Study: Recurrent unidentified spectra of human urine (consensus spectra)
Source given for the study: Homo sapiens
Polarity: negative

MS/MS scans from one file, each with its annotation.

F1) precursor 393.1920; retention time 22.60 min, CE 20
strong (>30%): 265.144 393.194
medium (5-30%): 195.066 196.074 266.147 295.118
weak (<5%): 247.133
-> Ion C21H29O7-, likely [M-H]- of C21H30O7; structure open. Confidence 0.98.

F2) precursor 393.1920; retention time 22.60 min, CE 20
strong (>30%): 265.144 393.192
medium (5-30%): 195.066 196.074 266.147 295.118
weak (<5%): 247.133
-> Ion C21H29O7-, likely [M-H]- of C21H30O7; structure open. Confidence 0.98.

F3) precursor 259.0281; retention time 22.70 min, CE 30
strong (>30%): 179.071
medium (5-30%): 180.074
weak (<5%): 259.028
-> Ion C10H11O6S-, likely [M-H]- of C10H12O6S; structure open. Confidence 0.99.
Possible structures for C10H12O6S [M-H]- (probability): propyl 4-hydroxybenzoate sulfate, CCCOC(=O)c1ccc(OS(=O)(=O)O)cc1 (0.13); none of these (0.87)

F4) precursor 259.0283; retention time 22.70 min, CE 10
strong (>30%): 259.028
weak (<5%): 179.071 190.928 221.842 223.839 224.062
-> Ion C10H11O6S-, likely [M-H]- of C10H12O6S; structure open. Confidence 0.97.
Possible structures for C10H12O6S [M-H]- (probability): propyl 4-hydroxybenzoate sulfate, CCCOC(=O)c1ccc(OS(=O)(=O)O)cc1 (0.05); O=C(O)CCCc1ccc(OS(=O)(=O)O)cc1 (in silico) (0.04); COC(=O)CCc1ccc(OS(=O)(=O)O)cc1 (in silico) (0.03); none of these (0.88)

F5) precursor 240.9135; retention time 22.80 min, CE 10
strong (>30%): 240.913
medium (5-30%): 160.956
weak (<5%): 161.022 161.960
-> Ion C6H3Cl2O4S-, likely [M-H]- of C6H4Cl2O4S; structure open. Confidence 0.92.

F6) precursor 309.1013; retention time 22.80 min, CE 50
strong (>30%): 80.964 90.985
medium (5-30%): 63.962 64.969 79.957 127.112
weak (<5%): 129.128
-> Ion C12H21O7S-, likely [M-H]- of C12H22O7S; structure open. Class: Fatty Acyls. Confidence 0.96.
Possible structures for C12H22O7S [M-H]- (probability): 4-(2-ethylhexoxy)-4-oxo-2-sulfobutanoic acid, CCCCC(CC)COC(=O)CC(C(=O)O)S(=O)(=O)O (0.16); 4-(2-ethylhexoxy)-4-oxo-3-sulfobutanoic acid, CCCCC(CC)COC(=O)C(CC(=O)O)S(=O)(=O)O (0.12); 4-octoxy-4-oxo-3-sulfobutanoic acid, CCCCCCCCOC(=O)C(CC(=O)O)S(=O)(=O)O (0.08); 4-octan-2-yloxy-4-oxo-3-sulfobutanoic acid, CCCCCCC(C)OC(=O)C(CC(=O)O)S(=O)(=O)O (0.05); none of these (0.59)

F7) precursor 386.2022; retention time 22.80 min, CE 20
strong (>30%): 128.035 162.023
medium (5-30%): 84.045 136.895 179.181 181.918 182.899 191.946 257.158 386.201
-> The ion is C19H32NO5S-. Class: Carboxylic acids and derivatives. Confidence 0.98.

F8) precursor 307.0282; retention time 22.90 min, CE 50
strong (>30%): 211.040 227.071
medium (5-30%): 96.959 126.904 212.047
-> Ion C14H11O6S-, likely [M-H]- of C14H12O6S; structure open. Class: Benzene and substituted derivatives. Confidence 0.98.

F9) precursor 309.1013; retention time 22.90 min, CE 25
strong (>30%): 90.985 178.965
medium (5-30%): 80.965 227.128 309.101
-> Ion C12H21O7S-, likely [M-H]- of C12H22O7S; structure open. Class: Fatty Acyls. Confidence 0.99.
Possible structures for C12H22O7S [M-H]- (probability): 4-(2-ethylhexoxy)-4-oxo-2-sulfobutanoic acid, CCCCC(CC)COC(=O)CC(C(=O)O)S(=O)(=O)O (0.16); 4-(2-ethylhexoxy)-4-oxo-3-sulfobutanoic acid, CCCCC(CC)COC(=O)C(CC(=O)O)S(=O)(=O)O (0.12); 4-octoxy-4-oxo-3-sulfobutanoic acid, CCCCCCCCOC(=O)C(CC(=O)O)S(=O)(=O)O (0.08); 4-octan-2-yloxy-4-oxo-3-sulfobutanoic acid, CCCCCCC(C)OC(=O)C(CC(=O)O)S(=O)(=O)O (0.05); none of these (0.59)

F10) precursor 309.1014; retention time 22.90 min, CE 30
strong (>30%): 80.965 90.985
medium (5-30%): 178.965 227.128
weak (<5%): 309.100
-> Ion C12H21O7S-, likely [M-H]- of C12H22O7S; structure open. Class: Fatty Acyls. Confidence 0.99.
Possible structures for C12H22O7S [M-H]- (probability): 4-(2-ethylhexoxy)-4-oxo-2-sulfobutanoic acid, CCCCC(CC)COC(=O)CC(C(=O)O)S(=O)(=O)O (0.16); 4-(2-ethylhexoxy)-4-oxo-3-sulfobutanoic acid, CCCCC(CC)COC(=O)C(CC(=O)O)S(=O)(=O)O (0.12); 4-octoxy-4-oxo-3-sulfobutanoic acid, CCCCCCCCOC(=O)C(CC(=O)O)S(=O)(=O)O (0.08); 4-octan-2-yloxy-4-oxo-3-sulfobutanoic acid, CCCCCCC(C)OC(=O)C(CC(=O)O)S(=O)(=O)O (0.05); none of these (0.59)

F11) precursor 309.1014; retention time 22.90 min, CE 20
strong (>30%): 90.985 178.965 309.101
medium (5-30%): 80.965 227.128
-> Ion C12H21O7S-, likely [M-H]- of C12H22O7S; structure open. Class: Fatty Acyls. Confidence 0.98.
Possible structures for C12H22O7S [M-H]- (probability): 4-(2-ethylhexoxy)-4-oxo-2-sulfobutanoic acid, CCCCC(CC)COC(=O)CC(C(=O)O)S(=O)(=O)O (0.16); 4-(2-ethylhexoxy)-4-oxo-3-sulfobutanoic acid, CCCCC(CC)COC(=O)C(CC(=O)O)S(=O)(=O)O (0.12); 4-octoxy-4-oxo-3-sulfobutanoic acid, CCCCCCCCOC(=O)C(CC(=O)O)S(=O)(=O)O (0.08); 4-octan-2-yloxy-4-oxo-3-sulfobutanoic acid, CCCCCCC(C)OC(=O)C(CC(=O)O)S(=O)(=O)O (0.05); none of these (0.59)

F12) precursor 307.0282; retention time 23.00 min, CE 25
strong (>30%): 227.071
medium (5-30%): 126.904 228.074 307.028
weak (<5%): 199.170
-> Ion C14H11O6S-, likely [M-H]- of C14H12O6S; structure open. Confidence 0.99.
Possible structures for C14H12O6S [M-H]- (probability): Resveratrol 3-sulfate, O=S(=O)(O)Oc1cc(O)cc(C=Cc2ccc(O)cc2)c1 (0.25); Resveratrol 4'-sulfate, O=S(=O)(O)Oc1ccc(C=Cc2cc(O)cc(O)c2)cc1 (0.14); none of these (0.61)

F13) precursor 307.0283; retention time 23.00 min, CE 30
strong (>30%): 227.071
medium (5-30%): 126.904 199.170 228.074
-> Ion C14H11O6S-, likely [M-H]- of C14H12O6S; structure open. Confidence 0.98.
Possible structures for C14H12O6S [M-H]- (probability): Resveratrol 3-sulfate, O=S(=O)(O)Oc1cc(O)cc(C=Cc2ccc(O)cc2)c1 (0.25); Resveratrol 4'-sulfate, O=S(=O)(O)Oc1ccc(C=Cc2cc(O)cc(O)c2)cc1 (0.14); none of these (0.61)

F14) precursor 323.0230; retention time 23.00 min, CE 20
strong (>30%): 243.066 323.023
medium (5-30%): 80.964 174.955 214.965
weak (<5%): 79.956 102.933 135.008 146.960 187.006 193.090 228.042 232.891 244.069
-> Ion C14H11O7S-, likely [M-H]- of C14H12O7S; structure open. Confidence 0.99.

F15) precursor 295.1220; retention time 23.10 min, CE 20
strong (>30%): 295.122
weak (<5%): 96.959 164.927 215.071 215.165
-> Ion C12H23O6S-, likely [M-H]- of C12H24O6S; structure open. Confidence 0.97.

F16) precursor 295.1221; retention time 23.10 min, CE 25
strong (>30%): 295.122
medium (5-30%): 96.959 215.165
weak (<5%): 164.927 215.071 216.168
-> Ion C12H23O6S-, likely [M-H]- of C12H24O6S; structure open. Confidence 0.98.

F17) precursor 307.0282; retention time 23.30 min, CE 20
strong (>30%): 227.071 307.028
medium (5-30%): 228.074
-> Ion C14H11O6S-, likely [M-H]- of C14H12O6S; structure open. Confidence 0.99.
Possible structures for C14H12O6S [M-H]- (probability): Resveratrol 3-sulfate, O=S(=O)(O)Oc1cc(O)cc(C=Cc2ccc(O)cc2)c1 (0.25); Resveratrol 4'-sulfate, O=S(=O)(O)Oc1ccc(C=Cc2cc(O)cc(O)c2)cc1 (0.14); none of these (0.61)

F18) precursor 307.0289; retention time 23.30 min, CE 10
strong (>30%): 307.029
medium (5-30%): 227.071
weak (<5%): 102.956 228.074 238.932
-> Ion C14H11O6S-, likely [M-H]- of C14H12O6S; structure open. Confidence 0.98.
Possible structures for C14H12O6S [M-H]- (probability): Resveratrol 3-sulfate, O=S(=O)(O)Oc1cc(O)cc(C=Cc2ccc(O)cc2)c1 (0.25); Resveratrol 4'-sulfate, O=S(=O)(O)Oc1ccc(C=Cc2cc(O)cc(O)c2)cc1 (0.14); none of these (0.61)

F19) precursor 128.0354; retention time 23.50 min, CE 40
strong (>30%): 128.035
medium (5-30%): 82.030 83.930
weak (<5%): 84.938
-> The ion is C5H6NO3-. Confidence 1.00.

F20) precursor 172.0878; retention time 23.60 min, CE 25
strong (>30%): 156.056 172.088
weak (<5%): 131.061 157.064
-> Tentative composition C10H10N3-. Confidence 0.60.
Possible structures for C10H11N3 [M-H]- (probability): 2,4,6-Trimethyl-1,4-dihydropyridine-3,5-dicarbonitrile, CC1=C(C#N)C(C)C(C#N)=C(C)N1 (0.12); none of these (0.88)
